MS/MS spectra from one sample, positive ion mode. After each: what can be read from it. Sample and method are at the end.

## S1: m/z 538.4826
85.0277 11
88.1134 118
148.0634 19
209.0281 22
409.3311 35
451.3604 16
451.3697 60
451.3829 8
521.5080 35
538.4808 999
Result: No confident match or formula. Observed at 5.5 min.

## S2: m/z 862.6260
264.2689 243 C18H34N+
502.4962 131 C34H64NO+
520.5084 890 C34H66NO2+
538.5187 160 C34H68NO3+
682.5629 46 C40H76NO7+
844.6129 999 C46H86NO12+ loss of H2O
862.6238 819 C46H88NO13+ precursor
Result: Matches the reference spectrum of Hex2Cer 18:1;O2/16:0: C46H87NO13, ion [M+H]+. Compound class: dihexosylceramide. Observed at 5.9 min.

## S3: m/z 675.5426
184.0730 386 C5H15NO4P+
557.1597 42
615.1747 16
615.2191 12
616.1635 66
616.1882 119
617.1851 91
675.5408 999 C37H76N2O6P+ precursor
Result: Lipid: SM 32:1;O2 (C37H75N2O6P, [M+H]+). Observed at 5.9 min.

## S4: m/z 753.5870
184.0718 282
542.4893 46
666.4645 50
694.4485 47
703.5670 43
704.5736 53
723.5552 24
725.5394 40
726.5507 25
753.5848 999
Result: Unknown. Observed at 5.9 min.

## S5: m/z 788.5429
184.0727 291 C5H15NO4P+
603.5285 999
647.4990 379 C36H72O7P+
717.5899 31
725.5455 61
728.5558 36
729.4478 45
730.5327 373
Result: Ion C42H79NO10P+, likely [M+H]+ of C42H78NO10P; structure open. Class: Glycerophospholipids. Estimated probability 0.96. Observed at 5.9 min.

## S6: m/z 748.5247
184.0730 84 C5H15NO4P+
359.2571 85 C23H35O3+
361.2751 212 C23H37O3+
388.2597 142 C20H39NO4P+
390.2787 54
484.2812 16 C25H43NO6P+
607.5060 116
717.5795 16
739.5624 29
748.5288 999 C43H75NO7P+ precursor
Result: Composition C43H75NO7P+; not identified further. Class: Glycerophospholipids. Estimated probability 1.00. Observed at 6.4 min.

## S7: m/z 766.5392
184.0723 77 C5H15NO4P+
339.2897 55 C21H39O3+
579.5290 33
580.5369 47
581.5393 234
625.5162 616
758.5651 123
766.5469 999 C43H77NO8P+ precursor
Result: Formula only (level 4): ion C43H77NO8P+; adduct uncertain. Observed at 6.5 min.

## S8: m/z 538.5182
236.2365 203 C16H30N+
252.2681 68 C17H34N+
264.2676 456 C18H34N+
282.2780 67 C18H36NO+
490.4904 41
502.4968 71 C34H64NO+ loss of 2 H2O
520.5082 999 C34H66NO2+ loss of H2O
538.5193 191 C34H68NO3+ precursor
Result: ceramide; Cer 34:1;O2; C34H67NO3; [M+H]+. Observed at 6.9 min.

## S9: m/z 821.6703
184.0725 653 C5H15NO4P+
185.0751 63
734.5674 798 C40H81NO8P+ loss of C5H13N
760.5778 46
762.5722 93
762.5948 175
763.5943 999 C41H84N2O8P+ loss of C4H10
782.5609 70
783.5712 83
794.6091 47
Result: Composition C45H94N2O8P+; not identified further. Estimated probability 0.97. Observed at 6.9 min.

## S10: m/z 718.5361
184.0729 100 C5H15NO4P+
577.5187 999 C37H69O4+
Result: Composition C39H77NO8P+; not identified further. Class: Glycerophospholipids. Estimated probability 0.98. Observed at 6.9 min.

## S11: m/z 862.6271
184.0733 134 C5H15NO4P+
760.5828 18
761.5886 54
762.5891 7
780.5546 6 C44H79NO8P+ loss of C6H10
806.5697 110 C46H81NO8P+ loss of C4H8
862.6302 999 C50H89NO8P+ precursor
Result: Lipid: PC 42:6 (C50H88NO8P, [M+H]+). Observed at 7.0 min.

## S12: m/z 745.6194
184.0733 344 C5H15NO4P+
603.5359 23
604.5378 303
727.6121 11
745.6155 999 C42H86N2O6P+ precursor
Result: sphingomyelin; SM 37:1;O2; C42H85N2O6P; [M+H]+. Observed at 7.1 min.

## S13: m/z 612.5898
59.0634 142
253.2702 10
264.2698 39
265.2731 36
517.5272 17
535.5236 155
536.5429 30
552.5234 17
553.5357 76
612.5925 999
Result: Unknown. Observed at 7.2 min.

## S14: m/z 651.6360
264.2689 335 C18H34N+
282.2777 46 C18H36NO+
516.5122 93
534.5254 999 C35H68NO2+
552.5347 337 C35H70NO3+ loss of C6H13N
651.6429 252 C41H83N2O3+ precursor
Result: [M+NH4]+ of Cer 41:2;O2, C41H79NO3. Estimated probability 0.91. Observed at 7.2 min.

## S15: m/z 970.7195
262.2525 40 C18H32N+
264.2668 74
610.5905 133 C42H76NO+
628.6026 679 C42H78NO2+
646.6055 97
952.7073 769 C54H98NO12+ loss of H2O
970.7134 999 C54H100NO13+ precursor
Result: Ion C54H100NO13+, likely [M+H]+ of C54H99NO13; structure open. Class: Sphingolipids. Estimated probability 0.99. Observed at 7.3 min.

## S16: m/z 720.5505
184.0729 166 C5H15NO4P+
579.5349 999 C37H71O4+
Result: Composition C39H79NO8P+; not identified further. Class: Glycerophospholipids. Estimated probability 1.00. Observed at 7.8 min.

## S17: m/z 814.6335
124.9997 46 C2H6O4P+
184.0726 999 C5H15NO4P+
185.0758 331
796.6767 147
812.0787 52
Result: Level 3: PC 38:2 | C46H88NO8P | [M+H]+. Observed at 7.9 min.

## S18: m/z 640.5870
339.2891 479 C21H39O3+
341.3051 531 C21H41O3+
605.5500 999 C39H73O4+ loss of H2O + NH3
623.5598 74 C39H75O5+ loss of NH3
640.5873 479 C39H78NO5+ precursor
Result: Ion C39H78NO5+, likely [M+NH4]+ of C39H74O5; structure open. Class: Glycerolipids. Estimated probability 1.00. Observed at 8.4 min.

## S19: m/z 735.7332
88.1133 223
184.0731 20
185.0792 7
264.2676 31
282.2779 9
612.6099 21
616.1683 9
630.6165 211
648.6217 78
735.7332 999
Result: Unknown. Observed at 8.4 min.

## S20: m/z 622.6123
236.2374 235 C16H30N+
254.2487 40 C16H32NO+
264.2689 183 C18H34N+
282.2775 31
574.5931 31
586.5931 98 C40H76NO+ loss of 2 H2O
604.6033 999 C40H78NO2+ loss of H2O
622.6118 255 C40H80NO3+ precursor
Result: Composition C40H80NO3+; not identified further. Class: Sphingolipids. Estimated probability 1.00. Observed at 8.5 min.

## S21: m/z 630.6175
100.1169 22
252.2687 36 C17H34N+
264.2684 337 C18H34N+
282.2826 84
408.3794 17
612.6105 114 C42H78NO+ loss of H2O
630.6164 999 C42H80NO2+ precursor
Result: Composition C42H80NO2+; not identified further. Class: Sphingolipids. Estimated probability 1.00. Observed at 8.5 min.

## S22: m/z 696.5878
59.0640 30
293.2102 41 C18H29O3+
311.2201 33
369.3504 313 C27H45+
579.5334 97 C37H71O4+
580.5414 49
581.5408 999
679.4268 43
Result: Composition C45H78NO4+; not identified further. Class: Steroids and steroid derivatives. Estimated probability 0.96. Observed at 8.8 min.

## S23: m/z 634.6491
266.2846 145 C18H36N+
284.2953 27 C18H38NO+
368.3890 60 C24H50NO+
616.6387 201 C42H82NO+ loss of H2O
617.6229 15 C42H81O2+ loss of NH3
634.6483 999 C42H84NO2+ precursor
Result: Composition C42H84NO2+; not identified further. Estimated probability 1.00. Observed at 9.0 min.

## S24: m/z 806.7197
88.1128 157 C5H14N+
184.0726 411 C9H12O4+•
343.2583 160
495.4449 79
547.4704 68 C35H63O4+
575.4995 450
577.5181 59 C37H69O4+
603.5334 324 C39H71O4+
702.5995 999
771.6379 75
Result: Level 4: C50H96NO6+. Observed at 9.2 min.

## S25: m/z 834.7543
88.1129 125 C5H14N+
184.0725 62 C9H12O4+•
523.4716 119 C33H63O4+
549.4867 17 C35H65O4+
575.5043 47 C37H67O4+
577.5166 126 C37H69O4+
603.5346 44 C39H71O4+
761.5811 14
817.6903 32
834.7429 999
Result: Level 4: C52H100NO6+. Observed at 9.6 min.

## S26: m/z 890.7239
545.4575 77 C35H61O4+
569.4539 42 C37H61O4+
575.5022 37 C37H67O4+
577.5168 74 C37H69O4+
591.4955 79 C37H67O5+
617.5120 98 C39H69O5+
649.5123 33
873.7189 21 C57H95NO5+•
873.7557 44
890.7178 999 C57H96NO6+ precursor
Result: Composition C57H96NO6+; not identified further. Class: Glycerolipids. Estimated probability 0.94. Observed at 9.7 min.

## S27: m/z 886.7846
575.5018 999 C37H67O4+
577.5168 92 C37H69O4+
613.4795 42
869.7164 207
Result: Ion C56H104NO6+, likely [M+NH4]+ of C56H100O6; structure open. Class: Glycerolipids. Estimated probability 0.99. Observed at 9.7 min.

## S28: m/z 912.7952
88.1130 287
575.5023 93 C37H67O4+
577.5191 142 C37H69O4+
599.5042 38
601.5184 999 C39H69O4+
603.5311 620 C39H71O4+
613.4840 62 C39H65O5+
625.5202 147 C41H69O4+
865.5921 30
895.7360 320
Result: Composition C58H106NO6+; not identified further. Class: Glycerolipids. Estimated probability 0.98. Observed at 9.8 min.

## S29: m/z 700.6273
143.0152 183 C6H7O2S+
413.3107 349
580.5347 196
602.5199 252 C35H72NO4S+ loss of C7H14
683.5994 999 C42H83O4S+ loss of NH3
700.6255 645 C42H86NO4S+ precursor
Result: Composition C42H86NO4S+; not identified further. Estimated probability 0.92. Observed at 10.0 min.

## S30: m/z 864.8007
88.0768 9
88.1131 178
551.5052 51 C35H67O4+
577.5178 50 C37H69O4+
591.4945 13
763.6057 8
782.5875 8
829.6384 7
847.7372 9
864.7958 999 C54H106NO6+ precursor
Result: Composition C54H106NO6+; not identified further. Class: Glycerolipids. Estimated probability 0.98. Observed at 10.1 min.

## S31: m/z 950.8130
88.1134 205
89.1165 65
116.1437 192
117.1479 59
605.5510 263 C39H73O4+
646.9434 77
649.5189 71 C43H69O4+
651.5432 59 C39H73NO6+•
882.7554 71 C56H100NO6+ loss of C5H8
950.8072 999 C61H108NO6+ precursor
Result: Composition C61H108NO6+; not identified further. Class: Glycerolipids. Estimated probability 0.99. Observed at 10.6 min.

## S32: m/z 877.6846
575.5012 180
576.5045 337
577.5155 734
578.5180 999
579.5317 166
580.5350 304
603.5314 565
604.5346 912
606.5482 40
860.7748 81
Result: Not annotated. Observed at 10.6 min.

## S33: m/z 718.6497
147.1189 31
161.1271 32
184.0710 183
243.2114 49 C18H27+
287.2717 37
369.3496 999 C27H45+
397.3809 106 C29H49+
603.5424 65
Result: Fragments are those of a cholesteryl ester. Mass fits CE 22:4, C49H80O2, as [M+NH4]+. Observed at 10.8 min.

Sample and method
Sample origin: Homo sapiens
Run details: clinical group: control (non-SIDS death); material: postmortem serum; method: positive mode
Study: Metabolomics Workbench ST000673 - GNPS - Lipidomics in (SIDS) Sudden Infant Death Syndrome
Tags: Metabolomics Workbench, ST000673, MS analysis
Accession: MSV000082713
